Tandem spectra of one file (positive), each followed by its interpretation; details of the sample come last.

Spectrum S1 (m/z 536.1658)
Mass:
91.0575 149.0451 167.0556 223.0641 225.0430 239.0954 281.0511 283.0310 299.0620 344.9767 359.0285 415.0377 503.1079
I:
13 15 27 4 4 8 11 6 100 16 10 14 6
Unassigned. Eluted at 765 s.

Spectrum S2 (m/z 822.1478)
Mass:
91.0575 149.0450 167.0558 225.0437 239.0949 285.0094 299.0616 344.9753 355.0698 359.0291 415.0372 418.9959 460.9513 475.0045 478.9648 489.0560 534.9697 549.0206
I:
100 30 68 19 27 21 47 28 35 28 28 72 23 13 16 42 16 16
No confident match or formula. Eluted at 770 s.

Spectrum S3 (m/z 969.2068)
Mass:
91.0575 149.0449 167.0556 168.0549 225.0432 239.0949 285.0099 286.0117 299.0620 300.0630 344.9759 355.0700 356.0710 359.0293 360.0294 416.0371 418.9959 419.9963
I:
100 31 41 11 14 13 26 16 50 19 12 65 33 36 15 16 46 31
No annotation. Eluted at 770 s.

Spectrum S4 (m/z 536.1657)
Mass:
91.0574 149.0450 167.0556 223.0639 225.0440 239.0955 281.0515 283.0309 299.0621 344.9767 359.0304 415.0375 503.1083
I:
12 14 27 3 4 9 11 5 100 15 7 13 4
Not annotated. Eluted at 771 s.

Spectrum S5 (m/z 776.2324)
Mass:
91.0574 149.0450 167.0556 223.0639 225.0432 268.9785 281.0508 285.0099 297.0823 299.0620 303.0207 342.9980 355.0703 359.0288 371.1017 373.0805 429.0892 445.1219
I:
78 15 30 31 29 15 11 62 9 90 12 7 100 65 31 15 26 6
No confident match or formula. Eluted at 773 s.

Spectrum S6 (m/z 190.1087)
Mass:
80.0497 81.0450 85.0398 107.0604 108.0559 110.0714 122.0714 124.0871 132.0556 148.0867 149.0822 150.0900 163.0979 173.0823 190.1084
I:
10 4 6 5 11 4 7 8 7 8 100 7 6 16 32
The ion is C9H12N5+. (p = 0.99). Eluted at 776 s.
Peaks: 190.1084 C9H12N5+ precursor; 173.0823 C9H9N4+ (NH3 lost); 163.0979 C8H11N4+ (HCN lost); 149.0822 C7H9N4+ (C2H3N lost); 148.0867 C8H10N3+ (CH2N2 lost); 132.0556 C7H6N3+ (C2H6N2 lost); 124.0871 C6H10N3+ (C3H2N2 lost); 122.0714 C6H8N3+ (C3H4N2 lost); 108.0559 C5H6N3+ (C4H6N2 lost); 107.0604 C6H7N2+ (C3H5N3 lost); 80.0497 C5H6N+

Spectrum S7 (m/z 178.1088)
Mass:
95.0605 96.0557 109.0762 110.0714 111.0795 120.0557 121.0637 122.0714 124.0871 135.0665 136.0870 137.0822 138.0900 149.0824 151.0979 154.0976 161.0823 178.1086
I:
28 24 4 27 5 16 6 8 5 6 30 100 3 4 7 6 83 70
The ion is C8H12N5+. (p = 1.00). Eluted at 779 s.
Peaks: 178.1086 C8H12N5+ precursor; 161.0823 C8H9N4+ (NH3 lost); 151.0979 C7H11N4+ (HCN lost); 149.0824 C7H9N4+ (CH3N lost); 137.0822 C6H9N4+ (C2H3N lost); 136.0870 C7H10N3+ (CH2N2 lost); 135.0665 C6H7N4+ (C2H5N lost); 124.0871 C6H10N3+ (C2H2N2 lost); 122.0714 C6H8N3+ (C2H4N2 lost); 120.0557 C6H6N3+ (C2H6N2 lost); 110.0714 C5H8N3+ (C3H4N2 lost); 109.0762 C6H9N2+ (C2H3N3 lost); 96.0557 C4H6N3+ (C4H6N2 lost); 95.0605 C5H7N2+ (C3H5N3 lost)

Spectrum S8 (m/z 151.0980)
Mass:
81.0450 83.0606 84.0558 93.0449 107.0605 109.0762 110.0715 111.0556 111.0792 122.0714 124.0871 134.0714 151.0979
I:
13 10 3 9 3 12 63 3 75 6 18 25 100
The ion is C7H11N4+. (p = 0.99). Eluted at 780 s.
Peaks: 151.0979 C7H11N4+ precursor; 134.0714 C7H8N3+ (NH3 lost); 124.0871 C6H10N3+ (HCN lost); 122.0714 C6H8N3+ (CH3N lost); 110.0715 C5H8N3+ (C2H3N lost); 109.0762 C6H9N2+ (CH2N2 lost); 93.0449 C5H5N2+ (C2H6N2 lost); 83.0606 C4H7N2+ (C3H4N2 lost); 81.0450 C4H5N2+ (C3H6N2 lost)

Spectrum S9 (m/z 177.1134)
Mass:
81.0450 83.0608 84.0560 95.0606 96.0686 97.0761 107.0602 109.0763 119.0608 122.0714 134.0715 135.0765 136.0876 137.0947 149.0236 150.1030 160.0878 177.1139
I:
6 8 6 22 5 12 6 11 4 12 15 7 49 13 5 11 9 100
The ion is C9H13N4+. (p = 1.00). Eluted at 784 s.
Peaks: 177.1139 C9H13N4+ precursor; 160.0878 C9H10N3+ (NH3 lost); 150.1030 C8H12N3+ (HCN lost); 137.0947 C7H11N3+•; 136.0876 C7H10N3+ (C2H3N lost); 134.0715 C7H8N3+ (C2H5N lost); 122.0714 C6H8N3+ (C3H5N lost); 119.0608 C7H7N2+ (C2H6N2 lost); 109.0763 C6H9N2+ (C3H4N2 lost); 107.0602 C6H7N2+ (C3H6N2 lost); 97.0761 C5H9N2+ (C4H4N2 lost); 95.0606 C5H7N2+ (C4H6N2 lost); 84.0560 C3H6N3+ (C6H7N lost); 83.0608 C4H7N2+ (C5H6N2 lost); 81.0450 C4H5N2+ (C5H8N2 lost)

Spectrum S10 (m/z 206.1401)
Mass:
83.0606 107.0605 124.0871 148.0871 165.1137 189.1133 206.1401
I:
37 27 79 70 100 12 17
The ion is C10H16N5+. (p = 1.00). Eluted at 785 s.
Peaks: 206.1401 C10H16N5+ precursor; 189.1133 C10H13N4+ (NH3 lost); 165.1137 C8H13N4+ (C2H3N lost); 148.0871 C8H10N3+ (C2H6N2 lost); 124.0871 C6H10N3+ (C4H6N2 lost); 107.0605 C6H7N2+ (C4H9N3 lost); 83.0606 C4H7N2+

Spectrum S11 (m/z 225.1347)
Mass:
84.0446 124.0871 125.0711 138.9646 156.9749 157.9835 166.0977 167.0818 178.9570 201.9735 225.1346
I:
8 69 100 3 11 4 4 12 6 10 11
The ion is C10H17N4O2+. This ion alone may not settle the call. (p = 0.97). Eluted at 785 s.
Peaks: 225.1346 C10H17N4O2+ precursor; 167.0818 C8H11N2O2+ (C2H6N2 lost); 125.0711 C6H9N2O+; 124.0871 C6H10N3+; 84.0446 C4H6NO+

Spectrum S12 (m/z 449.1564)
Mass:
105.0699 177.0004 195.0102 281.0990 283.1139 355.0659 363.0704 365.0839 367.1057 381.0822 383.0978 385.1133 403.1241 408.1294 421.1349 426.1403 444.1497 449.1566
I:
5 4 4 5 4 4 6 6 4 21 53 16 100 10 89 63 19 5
Unassigned. Eluted at 788 s.

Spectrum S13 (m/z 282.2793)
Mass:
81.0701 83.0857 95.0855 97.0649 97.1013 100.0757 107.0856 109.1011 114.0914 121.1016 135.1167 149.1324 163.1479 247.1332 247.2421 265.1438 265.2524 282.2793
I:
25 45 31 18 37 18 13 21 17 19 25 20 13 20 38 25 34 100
Tentative: FA 18:1 amide (C18H35NO, [M+H]+). Belongs to fatty acid amide. Eluted at 829 s.
Peaks: 282.2793 C18H36NO+ precursor; 265.2524 C18H33O+ (NH3 lost); 247.2421 C18H31+ (H2O + NH3 lost); 149.1324 C11H17+; 135.1167 C10H15+; 121.1016 C9H13+; 114.0914 C6H12NO+; 109.1011 C8H13+; 107.0856 C8H11+; 100.0757 C5H10NO+; 97.1013 C7H13+; 97.0649 C6H9O+; 95.0855 C7H11+; 83.0857 C6H11+; 81.0701 C6H9+

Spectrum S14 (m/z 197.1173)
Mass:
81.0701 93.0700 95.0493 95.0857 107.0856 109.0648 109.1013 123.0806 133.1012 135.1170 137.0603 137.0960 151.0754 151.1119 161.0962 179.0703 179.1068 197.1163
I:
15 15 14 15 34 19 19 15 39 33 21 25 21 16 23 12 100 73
Level 3: C11H16O3 | [M+H]+ | Loliolide or isomer | CC1(C)CC(O)CC2(C)OC(=O)C=C12. Class: Benzofurans. Eluted at 870 s.
Peaks: 197.1163 C11H17O3+ precursor; 179.1068 C11H15O2+ (H2O lost); 161.0962 C11H13O+ (2 H2O lost); 151.1119 C10H15O+ (CH2O2 lost); 151.0754 C9H11O2+ (C2H6O lost); 137.0960 C9H13O+ (C2H4O2 lost); 137.0603 C8H9O2+ (C3H8O lost); 135.1170 C10H15+ (CH2O3 lost); 133.1012 C10H13+ (CH2O2 + H2O lost); 123.0806 C8H11O+ (C3H6O2 lost); 109.1013 C8H13+ (C3H4O3 lost); 109.0648 C7H9O+ (C4H8O2 lost); 107.0856 C8H11+ (C3H6O3 lost); 95.0857 C7H11+; 95.0493 C6H7O+; 93.0700 C7H9+; 81.0701 C6H9+

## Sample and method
Source given for the study: environmental samples
Mass spectrometer: Q Exactive
Preparation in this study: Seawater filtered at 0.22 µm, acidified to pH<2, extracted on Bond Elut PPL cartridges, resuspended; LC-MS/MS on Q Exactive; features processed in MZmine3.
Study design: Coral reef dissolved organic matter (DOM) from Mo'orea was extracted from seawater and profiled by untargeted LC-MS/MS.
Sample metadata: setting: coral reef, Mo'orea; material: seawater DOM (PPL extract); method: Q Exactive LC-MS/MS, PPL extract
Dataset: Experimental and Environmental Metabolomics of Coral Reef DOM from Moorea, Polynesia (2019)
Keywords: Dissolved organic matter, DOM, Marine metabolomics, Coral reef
